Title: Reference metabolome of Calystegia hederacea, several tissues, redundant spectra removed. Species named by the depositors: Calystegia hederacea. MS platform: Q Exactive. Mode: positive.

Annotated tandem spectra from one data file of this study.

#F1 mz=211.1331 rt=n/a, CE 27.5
large at m/z 193.1226 [C12H17O2+ loss of H2O]; 95.0498 [C6H7O+]; 91.0549 [C7H7+]; 83.0862 [C6H11+]; 83.0499 [C5H7O+]; 81.0706 [C6H9+]; 81.0342 [C5H5O+]; 79.0550 [C6H7+]; 67.0551 [C5H7+]; 55.0551 [C4H7+].
medium at m/z 211.1327 [C12H19O3+ (precursor)]; 175.1117 [C12H15O+ loss of 2 H2O]; 157.1014 [C12H13+ loss of 3 H2O]; 149.0962 [C10H13O+ loss of C2H6O2]; 147.1170 [C11H15+ loss of CH2O2 + H2O]; 133.1014 [C10H13+ loss of C2H6O3]; 131.0857 [C10H11+ loss of C2H8O3]; 129.0700 [C10H9+ loss of C2H10O3]; 121.1016 [C9H13+ loss of C3H6O3]; 119.0859 [C9H11+ loss of C3H8O3]; 111.0807 [C7H11O+]; 107.0861 [C8H11+]; 105.0704 [C8H9+]; 95.0862 [C7H11+]; 93.0705 [C7H9+]; 69.0707 [C5H9+]; 57.0344 [C3H5O+]; 56.9657.
Result: Ion formula C12H19O3+; adduct and structure open. Estimated probability 1.00.
Ranked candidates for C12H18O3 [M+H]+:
- 2-furan-octanoic acid, O=C(O)CCCCCCCc1ccco1, p=0.47
- none of these, p=0.53

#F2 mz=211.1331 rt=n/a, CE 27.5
large at m/z 193.1225 [C12H17O2+ loss of H2O]; 95.0498 [C6H7O+]; 91.0549 [C7H7+]; 83.0863 [C6H11+]; 83.0499 [C5H7O+]; 81.0706 [C6H9+]; 81.0342 [C5H5O+]; 79.0550 [C6H7+]; 67.0551 [C5H7+]; 55.0552 [C4H7+].
medium at m/z 211.1327 [C12H19O3+ (precursor)]; 179.1069 [C11H15O2+ loss of CH4O]; 175.1121 [C12H15O+ loss of 2 H2O]; 157.1014 [C12H13+ loss of 3 H2O]; 147.1169 [C11H15+ loss of CH2O2 + H2O]; 137.0962 [C9H13O+ loss of C3H6O2]; 133.1015 [C10H13+ loss of C2H6O3]; 131.0857 [C10H11+ loss of C2H8O3]; 129.0700 [C10H9+ loss of C2H10O3]; 123.1172 [C9H15+ loss of C3H4O3]; 119.0859 [C9H11+ loss of C3H8O3]; 111.0809 [C7H11O+]; 107.0861 [C8H11+]; 105.0704 [C8H9+]; 97.1017 [C7H13+]; 95.0861 [C7H11+]; 93.0705 [C7H9+]; 69.0708 [C5H9+].
Result: Ion formula C12H19O3+; adduct and structure open. Estimated probability 1.00.
Ranked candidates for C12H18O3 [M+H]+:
- 2-furan-octanoic acid, O=C(O)CCCCCCCc1ccco1, p=0.47
- none of these, p=0.53

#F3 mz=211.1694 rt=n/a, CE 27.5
large at m/z 193.1224; 135.1170 [C10H15+ loss of C3H8O2]; 119.0859; 109.1016 [C8H13+]; 107.0860 [C8H11+]; 95.0861 [C7H11+]; 93.0705 [C7H9+]; 83.0862 [C6H11+]; 83.0499 [C5H7O+]; 81.0706 [C6H9+]; 81.0342 [C5H5O+]; 67.0551 [C5H7+]; 55.0551 [C4H7+].
medium at m/z 193.1589 [C13H21O+ loss of H2O]; 175.1482 [C13H19+ loss of 2 H2O]; 147.1169 [C11H15+ loss of C2H8O2]; 137.0962 [C9H13O+ loss of C4H10O]; 133.1014 [C10H13+ loss of C3H10O2]; 123.0807 [C8H11O+ loss of C5H12O]; 121.1015 [C9H13+ loss of C4H10O2]; 109.0652 [C7H9O+]; 105.0704 [C8H9+]; 95.0497 [C6H7O+]; 91.0548 [C7H7+]; 79.0550 [C6H7+]; 69.0707 [C5H9+]; 69.0344 [C4H5O+]; 57.0344 [C3H5O+].
Result: Ion formula C13H23O2+; adduct and structure open. Estimated probability 1.00.

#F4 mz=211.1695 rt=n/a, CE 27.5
large at m/z 135.1170 [C10H15+ loss of C3H8O2]; 109.1016 [C8H13+]; 95.0861 [C7H11+].
medium at m/z 193.1590 [C13H21O+ loss of H2O]; 175.1485 [C13H19+ loss of 2 H2O]; 167.1067 [C10H15O2+ loss of C3H8]; 151.1482 [C11H19+ loss of C2H4O2]; 151.1121 [C10H15O+ loss of C3H8O]; 137.0962 [C9H13O+ loss of C4H10O]; 133.1014 [C10H13+ loss of C3H10O2]; 123.1172 [C9H15+ loss of C4H8O2]; 123.0807 [C8H11O+ loss of C5H12O]; 121.1016 [C9H13+ loss of C4H10O2]; 119.0859; 109.0653 [C7H9O+]; 107.0860 [C8H11+]; 105.0704 [C8H9+]; 93.0705 [C7H9+]; 91.0547 [C7H7+]; 83.0862 [C6H11+]; 83.0498 [C5H7O+]; 81.0706 [C6H9+]; 79.0549 [C6H7+]; 69.0707 [C5H9+]; 69.0344 [C4H5O+]; 67.0551 [C5H7+]; 57.0344 [C3H5O+]; 55.0551 [C4H7+].
Result: C13H23O2+; most likely C13H22O2 as [M+H]+. No structure assigned. Estimated probability 0.82.

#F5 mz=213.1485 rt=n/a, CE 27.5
large at m/z 181.1223 [C11H17O2+ loss of CH4O]; 111.0445 [C6H7O2+].
medium at m/z 195.1385 [C12H19O2+ loss of H2O]; 163.1118 [C11H15O+ loss of CH6O2]; 153.1273 [C10H17O+ loss of C2H4O2]; 145.1012 [C11H13+ loss of CH8O3]; 139.0755 [C8H11O2+ loss of C4H10O]; 135.1170 [C10H15+ loss of C2H6O3]; 135.0806 [C9H11O+ loss of C3H10O2]; 125.0600 [C7H9O2+ loss of C5H12O]; 107.0860 [C8H11+]; 105.0703 [C8H9+]; 97.0654 [C6H9O+]; 95.0861 [C7H11+]; 93.0705 [C7H9+]; 91.0547 [C7H7+]; 85.0655 [C5H9O+]; 83.0498 [C5H7O+]; 81.0706 [C6H9+]; 79.0549 [C6H7+]; 69.0706 [C5H9+]; 67.0551 [C5H7+]; 57.0707 [C4H9+]; 55.0551 [C4H7+].
small at m/z 157.1013; 121.1016 [C9H13+ loss of C3H8O3]; 109.1016; 109.0649 [C7H9O+].
Result: Ion formula C12H21O3+; adduct and structure open. Estimated probability 1.00.

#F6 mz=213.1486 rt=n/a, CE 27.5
large at m/z 213.1484 [C12H21O3+ (precursor)]; 195.1381 [C12H19O2+ loss of H2O]; 125.0963 [C8H13O+ loss of C4H8O2]; 97.1017 [C7H13+]; 97.0653 [C6H9O+]; 83.0862 [C6H11+]; 71.0499 [C4H7O+]; 55.0551 [C4H7+].
medium at m/z 177.1275 [C12H17O+ loss of 2 H2O]; 135.0806 [C9H11O+ loss of C3H10O2]; 109.1015 [C8H13+]; 107.0860 [C8H11+]; 95.0861 [C7H11+]; 93.0704 [C7H9+]; 87.0448 [C4H7O2+]; 85.0655 [C5H9O+]; 81.0705 [C6H9+]; 79.0549 [C6H7+]; 69.0707 [C5H9+]; 69.0343 [C4H5O+]; 67.0551 [C5H7+]; 55.0187 [C3H3O+].
small at m/z 189.1123; 135.1168 [C10H15+ loss of C2H6O3]; 131.0855 [C10H11+ loss of C2H10O3]; 117.0700 [C9H9+ loss of C3H12O3]; 91.0547 [C7H7+]; 83.0499 [C5H7O+].
Result: Ion formula C12H21O3+; adduct and structure open. Estimated probability 1.00.

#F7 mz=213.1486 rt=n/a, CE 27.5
large at m/z 213.1482 [C12H21O3+ (precursor)]; 195.1382 [C12H19O2+ loss of H2O]; 107.0861 [C8H11+]; 97.1018 [C7H13+]; 97.0654 [C6H9O+]; 95.0861 [C7H11+]; 93.0705 [C7H9+]; 83.0862 [C6H11+]; 83.0499 [C5H7O+]; 81.0706 [C6H9+]; 79.0550 [C6H7+]; 71.0500 [C4H7O+]; 67.0551 [C5H7+]; 55.0551 [C4H7+].
medium at m/z 177.1275 [C12H17O+ loss of 2 H2O]; 167.1433 [C11H19O+ loss of CH2O2]; 159.1168 [C12H15+ loss of 3 H2O]; 149.1327 [C11H17+ loss of CH2O2 + H2O]; 135.1169 [C10H15+ loss of C2H6O3]; 125.0964 [C8H13O+ loss of C4H8O2]; 121.1015 [C9H13+ loss of C3H8O3]; 109.1017 [C8H13+]; 105.0704 [C8H9+]; 98.9759; 91.0548 [C7H7+]; 85.0657 [C5H9O+]; 69.0707 [C5H9+]; 55.0187 [C3H3O+].
Result: Ion formula C12H21O3+; adduct and structure open. Estimated probability 1.00.

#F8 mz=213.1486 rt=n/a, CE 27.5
large at m/z 181.1225 [C11H17O2+ loss of CH4O]; 125.0600 [C7H9O2+ loss of C5H12O]; 111.0445 [C6H7O2+].
medium at m/z 195.1383 [C12H19O2+ loss of H2O]; 163.1120 [C11H15O+ loss of CH6O2]; 157.1016; 153.1277 [C10H17O+ loss of C2H4O2]; 145.1014 [C11H13+ loss of CH8O3]; 139.0757 [C8H11O2+ loss of C4H10O]; 135.1170 [C10H15+ loss of C2H6O3]; 135.0806 [C9H11O+ loss of C3H10O2]; 119.0858 [C9H11+ loss of C3H10O3]; 107.0860 [C8H11+]; 105.0703 [C8H9+]; 97.0654 [C6H9O+]; 95.0861 [C7H11+]; 93.0705 [C7H9+]; 83.0499 [C5H7O+]; 81.0705 [C6H9+]; 79.0550 [C6H7+]; 69.0707 [C5H9+]; 67.0552 [C5H7+]; 57.0709 [C4H9+]; 55.0552 [C4H7+].
small at m/z 171.1172; 121.1016 [C9H13+ loss of C3H8O3]; 109.0652 [C7H9O+]; 91.0548 [C7H7+].
Result: Ion formula C12H21O3+; adduct and structure open. Estimated probability 1.00.

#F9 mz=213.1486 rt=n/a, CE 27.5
large at m/z 145.1013 [C11H13+ loss of CH8O3]; 135.1170 [C10H15+ loss of C2H6O3]; 107.0859 [C8H11+]; 93.0705 [C7H9+]; 81.0706 [C6H9+]; 79.0550 [C6H7+]; 69.0707 [C5H9+]; 67.0551 [C5H7+].
medium at m/z 181.1225 [C11H17O2+ loss of CH4O]; 171.1169; 163.1118 [C11H15O+ loss of CH6O2]; 157.1016; 153.1274 [C10H17O+ loss of C2H4O2]; 143.0856 [C11H11+ loss of CH10O3]; 129.0700 [C10H9+ loss of C2H12O3]; 121.1014 [C9H13+ loss of C3H8O3]; 119.0859 [C9H11+ loss of C3H10O3]; 117.0703 [C9H9+ loss of C3H12O3]; 97.1017 [C7H13+]; 97.0653 [C6H9O+]; 95.0860 [C7H11+]; 91.0548 [C7H7+]; 83.0863 [C6H11+]; 83.0498 [C5H7O+]; 81.0342 [C5H5O+]; 57.0709 [C4H9+]; 57.0344 [C3H5O+]; 55.0552 [C4H7+].
Result: Ion formula C12H21O3+; adduct and structure open. Estimated probability 1.00.
Ranked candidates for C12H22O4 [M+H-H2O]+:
- Dodecanedioic acid, O=C(O)CCCCCCCCCCC(=O)O, p=0.13
- none of these, p=0.87

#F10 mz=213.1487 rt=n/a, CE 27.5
large at m/z 167.0285; 162.0195; 158.0232; 135.1170 [C10H15+ loss of C2H6O3]; 129.0022; 107.0860 [C8H11+]; 93.0705 [C7H9+]; 91.0549 [C7H7+]; 81.0706 [C6H9+]; 79.0550 [C6H7+]; 67.0551 [C5H7+].
medium at m/z 181.1224 [C11H17O2+ loss of CH4O]; 181.0390; 163.1120 [C11H15O+ loss of CH6O2]; 157.1013; 145.1012 [C11H13+ loss of CH8O3]; 143.0858 [C11H11+ loss of CH10O3]; 121.1015 [C9H13+ loss of C3H8O3]; 119.0859 [C9H11+ loss of C3H10O3]; 117.0702 [C9H9+ loss of C3H12O3]; 109.1016 [C8H13+]; 97.0653 [C6H9O+]; 95.0861 [C7H11+]; 83.0498 [C5H7O+]; 69.0708 [C5H9+]; 57.0344 [C3H5O+]; 56.9657; 55.0551 [C4H7+].
Result: Ion formula C12H21O3+; adduct and structure open. Estimated probability 1.00.

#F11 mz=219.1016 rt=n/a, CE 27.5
large at m/z 219.1017 [C13H15O3+ (precursor)]; 201.0912 [C13H13O2+ loss of H2O]; 189.0912 [C12H13O2+ loss of CH2O]; 174.0678 [C11H10O2+•]; 129.0702 [C10H9+ loss of C3H6O3].
medium at m/z 191.1068 [C12H15O2+ loss of CO]; 186.0678 [C12H10O2+•]; 175.0754 [C11H11O2+ loss of C2H4O]; 170.0728; 169.0648 [C12H9O+ loss of CH6O2]; 159.0807 [C11H11O+ loss of C2H4O2]; 158.0728 [C11H10O+•]; 157.0651 [C11H9O+ loss of C2H6O2]; 141.0700 [C11H9+ loss of C2H6O3]; 131.0858 [C10H11+ loss of C3H4O3]; 131.0491 [C9H7O+ loss of C4H8O2]; 128.0622; 115.0546 [C9H7+]; 98.9759; 91.0549 [C7H7+].
small at m/z 173.0593 [C11H9O2+ loss of C2H6O]; 160.0524; 159.0443; 146.0726; 145.0646 [C10H9O+ loss of C3H6O2]; 144.0574; 137.0597; 117.0701 [C9H9+].
Result: Ion formula C13H15O3+; adduct and structure open. Estimated probability 1.00.

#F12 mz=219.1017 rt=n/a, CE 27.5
large at m/z 219.1016 [C13H15O3+ (precursor)]; 201.0911 [C13H13O2+ loss of H2O]; 189.0911 [C12H13O2+ loss of CH2O]; 174.0677 [C11H10O2+•]; 131.0856 [C10H11+ loss of C3H4O3]; 129.0701 [C10H9+ loss of C3H6O3].
medium at m/z 201.1640; 191.1065 [C12H15O2+ loss of CO]; 186.0676 [C12H10O2+•]; 175.0748; 169.0648 [C12H9O+ loss of CH6O2]; 159.1170; 159.0806 [C11H11O+ loss of C2H4O2]; 158.0727 [C11H10O+•]; 157.0649 [C11H9O+ loss of C2H6O2]; 145.1012 [C11H13+ loss of C2H2O3]; 141.0699 [C11H9+ loss of C2H6O3]; 133.1012 [C10H13+ loss of C3H2O3]; 131.0493 [C9H7O+ loss of C4H8O2]; 128.0623; 119.0859 [C9H11+]; 117.0701 [C9H9+]; 115.0545 [C9H7+]; 105.0704 [C8H9+]; 98.9759; 95.0861 [C7H11+]; 91.0548 [C7H7+]; 81.0705 [C6H9+].
Result: Ion formula C13H15O3+; adduct and structure open. Estimated probability 1.00.
